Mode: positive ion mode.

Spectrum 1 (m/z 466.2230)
HIGH (30-100%): 466.2268 [precursor]
MID (5-30%): 241.1160 / 338.1689 / 421.2059 [C18H30N4NaO6+ loss of CH3NO] / 449.2000 [C19H30N4NaO7+ loss of NH3] / 463.2159
LOW (0-5%): 110.0698 / 138.0517 / 169.0576 / 266.1120 / 308.1584 / 320.1569 / 339.1722 / 422.2072
Which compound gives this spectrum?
Likely formula C19H33N5O7 ([M+Na]+, ion C19H33N5NaO7+). Elutes at 1.6 min.

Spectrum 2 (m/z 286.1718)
HIGH (30-100%): 127.0857 [C6H11N2O+ loss of C7H13NO3]
MID (5-30%): 110.0705 [C5H8N3+ loss of C8H16O4] / 128.0889 / 129.1020 / 155.0815 [C7H11N2O2+ loss of C6H13NO2] / 229.1550 [C11H21N2O3+ loss of C2H3NO]
LOW (0-5%): 116.0694 / 183.1494
Annotation?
Likely formula C13H23N3O4 ([M+H]+, ion C13H24N3O4+). Elutes at 1.7 min.
Possible structures for C13H23N3O4 [M+H]+ (probability): Gly-Pro-Ile, CCC(C)C(NC(=O)C1CCCN1C(=O)CN)C(=O)O, p=20%; Gly-Pro-Leu, CC(C)CC(NC(=O)C1CCCN1C(=O)CN)C(=O)O, p=17%; other, p=63%

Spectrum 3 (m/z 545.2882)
HIGH (30-100%): 215.1389 [C10H19N2O3+] / 230.1135 / 316.1867 / 331.1615 [C13H23N4O6+]
MID (5-30%): 119.0806 [C4H11N2O2+] / 195.0761 [C9H11N2O3+] / 199.1078 [C9H15N2O3+] / 202.1184 [C8H16N3O3+] / 213.0871 / 216.1419 / 231.1161 / 286.1763 / 298.1761 / 527.2809 [C23H39N6O8+ loss of H2O]
What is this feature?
Likely formula C23H40N6O9 ([M+H]+, ion C23H41N6O9+). Elutes at 1.8 min.
Possible structures for C23H40N6O9 [M+H]+ (probability): CC(C)C(NC(=O)C1CCCN1C(=O)C(NC(=O)C(CCC(N)=O)NC(=O)C(N)C(C)O)C(C)O)C(=O)O (in silico), p=22%; other, p=78%

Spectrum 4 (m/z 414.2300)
HIGH (30-100%): 147.0760 [C5H11N2O3+] / 213.1232 [C10H17N2O3+] / 244.1288
MID (5-30%): 110.0699 [C5H8N3+] / 116.0696 [C5H10NO2+] / 130.0493 [C5H8NO3+] / 134.0260 / 143.1173 [C7H15N2O+] / 149.0740 / 171.1494 [C9H19N2O+] / 183.1490 / 214.1266 / 227.1024 [C10H15N2O4+ loss of C8H17N3O2] / 245.1324
What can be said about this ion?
Likely formula C18H31N5O6 ([M+H]+, ion C18H32N5O6+). Elutes at 1.9 min.
Possible structures for C18H31N5O6 [M+H]+ (probability): CCC(C)C(NC(=O)CN)C(=O)N1CCCC1C(=O)NC(CCC(N)=O)C(=O)O (in silico), p=11%; CC(C)CC(NC(=O)CN)C(=O)N1CCCC1C(=O)NC(CCC(N)=O)C(=O)O (in silico), p=10%; other, p=79%

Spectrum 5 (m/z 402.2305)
HIGH (30-100%): 129.1014 / 133.0602 [C4H9N2O3+] / 171.1128 [C8H15N2O2+]
MID (5-30%): 143.1170 [C7H15N2O+] / 157.0970 [C7H13N2O2+] / 215.1021 [C9H15N2O4+ loss of C8H17N3O2] / 232.1294 / 270.1810 [C13H24N3O3+ loss of C4H8N2O3] / 289.1508
LOW (0-5%): 134.0636 / 172.1158 / 225.1592 / 402.2340 [precursor]
Identity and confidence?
Likely formula C17H31N5O6 ([M+H]+, ion C17H32N5O6+). Elutes at 1.9 min.

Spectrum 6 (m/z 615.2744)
HIGH (30-100%): 247.1108 / 615.2800 [precursor]
MID (5-30%): 129.1015 / 150.0578 [C5H12NO2S+] / 209.0920 / 222.1234 / 240.1345 / 248.1148 / 249.1095 / 351.1660 / 369.1770
LOW (0-5%): 181.0972 [C9H13N2O2+] / 376.1523 / 466.2306
What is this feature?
Likely formula C26H42N6O9S ([M+H]+, ion C26H43N6O9S+). Elutes at 2.0 min.
Possible structures for C26H42N6O9S [M+H]+ (probability): CSCCC(NC(=O)C1CCCN1C(=O)C(CCC(=O)O)NC(=O)C(CCCCN)NC(=O)C1CCC(=O)N1)C(=O)O (in silico), p=23%; other, p=77%

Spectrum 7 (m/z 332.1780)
HIGH (30-100%): 104.0519 / 110.0697 [C5H8N3+] / 118.0862 [C5H12NO2+] / 127.0851 [C6H11N2O+] / 129.1019 / 133.0319 / 150.0581 / 152.0706 [C8H10NO2+ loss of C6H16N2O4] / 155.0805 [C7H11N2O2+ loss of C7H15NO4] / 169.0965 [C8H13N2O2+ loss of C6H13NO4] / 187.1072 [C8H15N2O3+ loss of C6H11NO3] / 215.1009 [C9H15N2O4+ loss of C5H11NO2] / 229.1544 [C11H21N2O3+ loss of C3H5NO3] / 233.1123 [C9H17N2O5+ loss of C5H9NO]
Best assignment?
Likely formula C14H25N3O6 ([M+H]+, ion C14H26N3O6+). Elutes at 2.2 min.
Possible structures for C14H25N3O6 [M+H]+ (probability): Asp-Val-Val, CC(C)C(NC(=O)C(NC(=O)C(N)CC(=O)O)C(C)C)C(=O)O, p=11%; other, p=89%

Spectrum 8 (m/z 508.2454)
HIGH (30-100%): 110.0703 [C5H8N3+] / 227.1138 / 508.2500 [precursor]
MID (5-30%): 133.0602 [C4H9N2O3+] / 391.2080 [C18H27N6O4+ loss of C4H7NO3] / 419.2047
LOW (0-5%): 111.0732 / 120.0798 / 138.0664 / 197.1284 [C10H17N2O2+] / 209.1029 / 244.0922 / 261.1241 / 437.2108
Best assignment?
Likely formula C22H33N7O7 ([M+H]+, ion C22H34N7O7+). Class: Polypeptides. Elutes at 2.3 min.
Possible structures for C22H33N7O7 [M+H]+ (probability): CCC(C)C(NC(=O)CNC(=O)C1CCC(=O)N1)C(=O)NC(Cc1cnc[nH]1)C(=O)NC(C)C(=O)O (in silico), p=21%; other, p=79%

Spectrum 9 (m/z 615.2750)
HIGH (30-100%): 247.1109 / 615.2794 [precursor]
MID (5-30%): 129.1015 / 150.0578 [C5H12NO2S+] / 209.0921 / 222.1237 / 240.1342 / 248.1141 / 351.1663 / 369.1768
LOW (0-5%): 181.0972 [C9H13N2O2+] / 249.1085 / 358.1429 / 376.1535
What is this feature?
Likely formula C26H42N6O9S ([M+H]+, ion C26H43N6O9S+). Elutes at 2.4 min.
Possible structures for C26H42N6O9S [M+H]+ (probability): CSCCC(NC(=O)C1CCCN1C(=O)C(CCC(=O)O)NC(=O)C(CCCCN)NC(=O)C1CCC(=O)N1)C(=O)O (in silico), p=23%; other, p=77%

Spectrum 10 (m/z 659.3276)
HIGH (30-100%): 243.1092 / 276.1190 / 390.1620 / 659.3348 [precursor]
MID (5-30%): 129.1015 / 132.0759 [C4H10N3O2+] / 157.0976 [C7H13N2O2+] / 171.1127 [C8H15N2O2+] / 244.0917 / 244.1290 / 258.1091 / 259.0934 / 373.1354 [C14H21N4O8+] / 384.2245
Best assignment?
Likely formula C27H46N8O11 ([M+H]+, ion C27H47N8O11+). Elutes at 2.7 min.

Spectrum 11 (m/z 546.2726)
HIGH (30-100%): 159.0768 [C6H11N2O3+] / 187.0714 [C7H11N2O4+] / 247.1289 / 300.1554 / 373.1722
MID (5-30%): 148.0602 / 185.1650 [C10H21N2O+] / 213.1592 [C11H21N2O2+] / 215.1390 [C10H19N2O3+] / 226.1184 [C10H16N3O3+] / 244.1300 / 272.1607 / 301.1586 / 399.2245
Annotation?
Likely formula C23H39N5O10 ([M+H]+, ion C23H40N5O10+). Elutes at 3.3 min.

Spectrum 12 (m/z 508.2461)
HIGH (30-100%): 110.0703 [C5H8N3+] / 227.1138 / 508.2508 [precursor]
MID (5-30%): 111.0729 / 209.1034 / 391.2087 [C18H27N6O4+ loss of C4H7NO3] / 419.2037 [C19H27N6O5+ loss of C3H7NO2]
LOW (0-5%): 228.1175
Which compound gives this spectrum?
Likely formula C22H33N7O7 ([M+H]+, ion C22H34N7O7+). Elutes at 3.4 min.
Possible structures for C22H33N7O7 [M+H]+ (probability): CCC(C)C(NC(=O)CNC(=O)C1CCC(=O)N1)C(=O)NC(Cc1cnc[nH]1)C(=O)NC(C)C(=O)O (in silico), p=21%; other, p=79%

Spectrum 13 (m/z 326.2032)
HIGH (30-100%): 116.0700 [C5H10NO2+] / 183.1490
MID (5-30%): 110.0701 [C5H8N3+] / 117.0737 / 120.0800 / 129.1015 / 184.1521 / 211.1443 [C11H19N2O2+ loss of C5H9NO2] / 229.1541 [C11H21N2O3+ loss of C5H7NO]
LOW (0-5%): 114.0904 / 130.0863 [C6H12NO2+ loss of C10H16N2O2] / 211.1077 [C10H15N2O3+ loss of C6H13NO]
What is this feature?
Likely formula C16H27N3O4 ([M+H]+, ion C16H28N3O4+). Elutes at 3.5 min.
Possible structures for C16H27N3O4 [M+H]+ (probability): Pro-Ile-Pro, CCC(C)C(NC(=O)C1CCCN1)C(=O)N1CCCC1C(=O)O, p=21%; Pro-Leu-Pro, CC(C)CC(NC(=O)C1CCCN1)C(=O)N1CCCC1C(=O)O, p=11%; Ile-Pro-Pro, CCC(C)C(N)C(=O)N1CCCC1C(=O)N1CCCC1C(=O)O, p=7%; other, p=61%

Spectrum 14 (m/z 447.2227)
HIGH (30-100%): 104.0518 [C4H10NS+] / 183.1492 / 201.1054 [C9H17N2OS+] / 211.1438 [C11H19N2O2+] / 229.1007 / 316.1867 [C14H26N3O5+ loss of C5H9NOS] / 342.1840 [C16H28N3O3S+ loss of C3H7NO3] / 447.2265 [precursor]
MID (5-30%): 110.0699 [C5H8N3+] / 181.0969 [C9H13N2O2+] / 184.1526 / 219.1336 [C9H19N2O4+] / 244.1294 / 317.1892
What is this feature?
Likely formula C19H34N4O6S ([M+H]+, ion C19H35N4O6S+). Elutes at 3.6 min.
Possible structures for C19H34N4O6S [M+H]+ (probability): CSCCC(N)C(=O)N1CCCC1C(=O)NC(CC(C)C)C(=O)NC(CO)C(=O)O (in silico), p=6%; CCC(C)C(NC(=O)C1CCCN1C(=O)C(N)CCSC)C(=O)NC(CO)C(=O)O (in silico), p=5%; other, p=89%

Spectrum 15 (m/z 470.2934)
HIGH (30-100%): 129.1014 / 147.0761 [C5H11N2O3+] / 183.1490 / 211.1445 / 229.1542 [C11H21N2O3+] / 357.2130 / 470.2970 [precursor]
MID (5-30%): 110.0704 [C5H8N3+] / 130.0496 [C5H8NO3+] / 169.1339 [C9H17N2O+] / 184.1525 / 197.1288 [C10H17N2O2+] / 244.1292 / 260.1601
Annotation?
Likely formula C22H39N5O6 ([M+H]+, ion C22H40N5O6+). Class: Polypeptides. Elutes at 3.8 min.

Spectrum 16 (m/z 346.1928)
HIGH (30-100%): 110.0701 [C5H8N3+] / 129.1016 / 132.1011 [C6H14NO2+] / 141.1021 [C7H13N2O+] / 169.0967 [C8H13N2O2+ loss of C7H15NO4] / 187.1082 [C8H15N2O3+ loss of C7H13NO3] / 201.1234 [C9H17N2O3+ loss of C6H11NO3] / 247.1294 [C10H19N2O5+ loss of C5H9NO] / 272.1356
MID (5-30%): 120.0798 / 143.1173 [C7H15N2O+] / 215.1033 / 229.1189 [C10H17N2O4+ loss of C5H11NO2] / 233.1130 [C9H17N2O5+ loss of C6H11NO]
Identity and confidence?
Likely formula C15H27N3O6 ([M+H]+, ion C15H28N3O6+). Elutes at 3.9 min.

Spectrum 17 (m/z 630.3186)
HIGH (30-100%): 244.1290 / 630.3232 [precursor]
MID (5-30%): 129.1016 / 147.0759 [C5H11N2O3+] / 197.1284 [C10H17N2O2+] / 217.1182 / 240.1344 / 245.1316 / 312.1921 / 318.1657 / 387.2026 / 391.1978 / 411.2600 / 627.3700
Annotation?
Likely formula C30H43N7O8 ([M+H]+, ion C30H44N7O8+). Elutes at 4.0 min.
Possible structures for C30H43N7O8 [M+H]+ (probability): NCCCCC(NC(=O)C1CCC(=O)N1)C(=O)NC(Cc1ccccc1)C(=O)N1CCCC1C(=O)NC(CCC(N)=O)C(=O)O (in silico), p=21%; other, p=79%

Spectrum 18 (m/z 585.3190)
HIGH (30-100%): 101.0697 [C4H9N2O+] / 226.1187 / 472.2397 / 585.3234 [precursor]
MID (5-30%): 115.0858 [C5H11N2O+] / 118.0854 [C5H12NO2+] / 183.1492 / 197.1286 [C10H17N2O2+] / 198.1238 / 211.1442 [C11H19N2O2+] / 339.2031 / 355.1619 [C15H23N4O6+] / 357.1766 [C15H25N4O6+] / 486.2560 [C21H36N5O8+ loss of C5H9NO]
Annotation?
Likely formula C26H44N6O9 ([M+H]+, ion C26H45N6O9+). Elutes at 4.0 min.
Possible structures for C26H44N6O9 [M+H]+ (probability): CC(C)CC(N)C(=O)N1CCCC1C(=O)NC(CCC(N)=O)C(=O)NC(CCC(=O)O)C(=O)NC(C(=O)O)C(C)C (in silico), p=11%; CCC(C)C(N)C(=O)N1CCCC1C(=O)NC(CCC(N)=O)C(=O)NC(CCC(=O)O)C(=O)NC(C(=O)O)C(C)C (in silico), p=6%; other, p=83%

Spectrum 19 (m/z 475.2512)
HIGH (30-100%): 116.0697 [C5H10NO2+] / 136.0751 [C8H10NO+] / 169.1338 [C9H17N2O+] / 197.1283 [C10H17N2O2+] / 233.1287 / 261.1234 / 279.1338 / 475.2550 [precursor]
MID (5-30%): 110.0703 [C5H8N3+] / 129.1016 / 229.1544 [C11H21N2O3+] / 244.1295 / 360.1922 / 376.1869 [C19H26N3O5+ loss of C5H9NO]
Identity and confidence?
Likely formula C24H34N4O6 ([M+H]+, ion C24H35N4O6+). Elutes at 4.2 min.
Possible structures for C24H34N4O6 [M+H]+ (probability): CC(C)C(N)C(=O)N1CCCC1C(=O)NC(Cc1ccc(O)cc1)C(=O)N1CCCC1C(=O)O (in silico), p=19%; other, p=81%

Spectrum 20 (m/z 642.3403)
HIGH (30-100%): 226.1187 / 472.2399
MID (5-30%): 115.0857 [C5H11N2O+] / 118.0856 [C5H12NO2+] / 143.1175 [C7H15N2O+] / 198.1236 [C9H16N3O2+] / 227.1215 / 355.1615 / 357.1765 / 375.1871 / 455.2144 / 473.2430 / 525.2671 / 642.3451 [precursor]
What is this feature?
Likely formula C28H47N7O10 ([M+H]+, ion C28H48N7O10+). Elutes at 4.4 min.
Possible structures for C28H47N7O10 [M+H]+ (probability): CCC(C)C(NC(=O)CN)C(=O)N1CCCC1C(=O)NC(CCC(N)=O)C(=O)NC(CCC(=O)O)C(=O)NC(C(=O)O)C(C)C (in silico), p=10%; other, p=90%

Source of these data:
Organism: Photorhabdus or Xenorhabdus
Mass spectrometer: impact
Study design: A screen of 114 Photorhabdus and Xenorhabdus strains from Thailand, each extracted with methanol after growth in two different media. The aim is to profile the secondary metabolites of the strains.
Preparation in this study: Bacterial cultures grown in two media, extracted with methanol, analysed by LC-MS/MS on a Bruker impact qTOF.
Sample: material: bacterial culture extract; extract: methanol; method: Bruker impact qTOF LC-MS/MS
Study: PhotoXeno Thai screen
